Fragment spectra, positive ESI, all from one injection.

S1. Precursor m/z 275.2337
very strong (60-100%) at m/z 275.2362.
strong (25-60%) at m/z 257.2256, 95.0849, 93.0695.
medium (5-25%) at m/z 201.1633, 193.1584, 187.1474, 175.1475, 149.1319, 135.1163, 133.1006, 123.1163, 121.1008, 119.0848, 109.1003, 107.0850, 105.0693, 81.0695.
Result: The ion is C19H31O+. Retention time: 880 s.
Annotated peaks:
81.0695 = C6H9+ loss of C13H22O
93.0695 = C7H9+ loss of C12H22O
95.0849 = C7H11+ loss of C12H20O
105.0693 = C8H9+ loss of C11H22O
107.0850 = C8H11+ loss of C11H20O
109.1003 = C8H13+ loss of C11H18O
119.0848 = C9H11+ loss of C10H20O
121.1008 = C9H13+ loss of C10H18O
123.1163 = C9H15+ loss of C10H16O
133.1006 = C10H13+ loss of C9H18O
135.1163 = C10H15+ loss of C9H16O
149.1319 = C11H17+ loss of C8H14O
175.1475 = C13H19+ loss of C6H12O
187.1474 = C14H19+ loss of C5H12O
193.1584 = C13H21O+ loss of C6H10
201.1633 = C15H21+ loss of C4H10O
257.2256 = C19H29+ loss of H2O
275.2362 = precursor

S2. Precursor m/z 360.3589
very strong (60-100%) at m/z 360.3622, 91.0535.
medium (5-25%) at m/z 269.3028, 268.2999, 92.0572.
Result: Cetalkonium, CCCCCCCCCCCCCCCC[N+](C)(C)Cc1ccccc1 or a close isomer (C25H46N, [M]+). Retention time: 880 s.
Ranked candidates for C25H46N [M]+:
Cetalkonium, CCCCCCCCCCCCCCCC[N+](C)(C)Cc1ccccc1 (95%)
something else (5%)
Annotated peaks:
91.0535 = C7H7+
268.2999 = C18H38N+ loss of C7H8
360.3622 = precursor

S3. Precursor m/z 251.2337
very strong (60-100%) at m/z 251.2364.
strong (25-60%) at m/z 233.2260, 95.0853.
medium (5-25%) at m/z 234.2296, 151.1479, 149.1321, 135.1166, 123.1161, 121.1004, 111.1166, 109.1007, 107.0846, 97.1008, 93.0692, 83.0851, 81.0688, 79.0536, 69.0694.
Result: The ion is C17H31O+. Retention time: 927 s.
Annotated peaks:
69.0694 = C5H9+ loss of C12H22O
79.0536 = C6H7+ loss of C11H24O
81.0688 = C6H9+ loss of C11H22O
83.0851 = C6H11+ loss of C11H20O
93.0692 = C7H9+ loss of C10H22O
95.0853 = C7H11+ loss of C10H20O
97.1008 = C7H13+ loss of C10H18O
107.0846 = C8H11+ loss of C9H20O
109.1007 = C8H13+ loss of C9H18O
111.1166 = C8H15+ loss of C9H16O
121.1004 = C9H13+ loss of C8H18O
123.1161 = C9H15+ loss of C8H16O
135.1166 = C10H15+ loss of C7H16O
149.1321 = C11H17+ loss of C6H14O
151.1479 = C11H19+ loss of C6H12O
233.2260 = C17H29+ loss of H2O
251.2364 = precursor

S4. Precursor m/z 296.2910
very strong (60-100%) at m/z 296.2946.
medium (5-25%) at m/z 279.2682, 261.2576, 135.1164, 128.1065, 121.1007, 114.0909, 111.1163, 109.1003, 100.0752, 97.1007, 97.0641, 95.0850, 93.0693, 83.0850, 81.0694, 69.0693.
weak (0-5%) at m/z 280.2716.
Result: The ion is C19H38NO+. Class: Fatty Acyls. Retention time: 948 s.
Annotated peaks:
69.0693 = C5H9+
81.0694 = C6H9+
83.0850 = C6H11+
93.0693 = C7H9+
95.0850 = C7H11+
97.0641 = C6H9O+ loss of C13H29N
97.1007 = C7H13+ loss of C12H25NO
100.0752 = C5H10NO+ loss of C14H28
109.1003 = C8H13+ loss of C11H25NO
111.1163 = C8H15+ loss of C11H23NO
114.0909 = C6H12NO+ loss of C13H26
121.1007 = C9H13+ loss of C10H25NO
128.1065 = C7H14NO+ loss of C12H24
135.1164 = C10H15+ loss of C9H23NO
261.2576 = C19H33+ loss of H2O + NH3
279.2682 = C19H35O+ loss of NH3
296.2946 = precursor

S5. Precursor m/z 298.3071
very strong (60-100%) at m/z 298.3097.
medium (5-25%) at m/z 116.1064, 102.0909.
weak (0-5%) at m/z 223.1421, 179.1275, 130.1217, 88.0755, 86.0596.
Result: Likely formula C19H39NO ([M+H]+, ion C19H40NO+). Class: Fatty Acyls. Retention time: 995 s.
Annotated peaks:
86.0596 = C4H8NO+
88.0755 = C4H10NO+
102.0909 = C5H12NO+ loss of C14H28
116.1064 = C6H14NO+ loss of C13H26
130.1217 = C7H16NO+ loss of C12H24
298.3097 = precursor

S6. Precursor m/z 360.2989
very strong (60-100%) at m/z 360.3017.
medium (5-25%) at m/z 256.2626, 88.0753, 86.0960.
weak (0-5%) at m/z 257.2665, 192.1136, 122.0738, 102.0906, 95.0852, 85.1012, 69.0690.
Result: Likely formula C21H42ClNO ([M+H]+, ion C21H43ClNO+). Class: Fatty Acyls. Retention time: 1012 s.
Ranked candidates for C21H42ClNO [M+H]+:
CCCCCCCCCCCCCCCC(=O)NCCCCCCl (in silico) (22%)
something else (78%)
Annotated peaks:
69.0690 = C5H9+
85.1012 = C6H13+
86.0960 = C5H12N+
88.0753 = C4H10NO+
95.0852 = C7H11+
102.0906 = C5H12NO+
122.0738 = C5H13ClN+
192.1136 = C9H19ClNO+ loss of C12H24
256.2626 = C16H34NO+ loss of C5H9Cl
360.3017 = precursor

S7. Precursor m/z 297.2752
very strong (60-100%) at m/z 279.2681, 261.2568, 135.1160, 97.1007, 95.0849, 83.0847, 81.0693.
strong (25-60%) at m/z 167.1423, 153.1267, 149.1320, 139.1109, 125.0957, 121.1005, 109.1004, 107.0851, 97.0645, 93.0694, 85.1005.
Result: The ion is C19H37O2+. Retention time: 1016 s.
Annotated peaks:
81.0693 = C6H9+
83.0847 = C6H11+
85.1005 = C6H13+
93.0694 = C7H9+
95.0849 = C7H11+
97.0645 = C6H9O+
97.1007 = C7H13+
107.0851 = C8H11+ loss of C11H26O2
109.1004 = C8H13+ loss of C11H24O2
121.1005 = C9H13+ loss of C10H24O2
125.0957 = C8H13O+ loss of C11H24O
135.1160 = C10H15+ loss of C9H22O2
139.1109 = C9H15O+ loss of C10H22O
149.1320 = C11H17+ loss of C8H20O2
153.1267 = C10H17O+ loss of C9H20O
167.1423 = C11H19O+ loss of C8H18O
261.2568 = C19H33+ loss of 2 H2O
279.2681 = C19H35O+ loss of H2O

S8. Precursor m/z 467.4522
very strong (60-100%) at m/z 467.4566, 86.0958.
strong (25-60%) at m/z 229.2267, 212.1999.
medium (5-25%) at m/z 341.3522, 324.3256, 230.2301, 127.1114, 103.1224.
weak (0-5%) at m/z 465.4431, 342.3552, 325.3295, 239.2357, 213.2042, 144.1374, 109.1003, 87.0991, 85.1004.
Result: Likely formula C29H58N2O2 ([M+H]+, ion C29H59N2O2+). Class: Fatty Acyls. Retention time: 1042 s.
Ranked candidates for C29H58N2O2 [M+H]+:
CCCCCCCCCCCCCCCC(=O)NCCCCCNC(=O)CCCCCCC (in silico) (14%)
something else (86%)
Annotated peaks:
86.0958 = C5H12N+
103.1224 = C5H15N2+
127.1114 = C8H15O+
144.1374 = C8H18NO+
212.1999 = C13H26NO+
229.2267 = C13H29N2O+
324.3256 = C21H42NO+ loss of C8H17NO
341.3522 = C21H45N2O+ loss of C8H14O
467.4566 = precursor

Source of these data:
Species: Burkholderia
Mass spectrometer: impact
Run details: genotype: hmgA variant; medium: LB; time: 48 h; strain: Burkholderia cenocepacia J2315 hmgA variant; extract: ethyl acetate
Project: Burkholderia trimethoprim LB
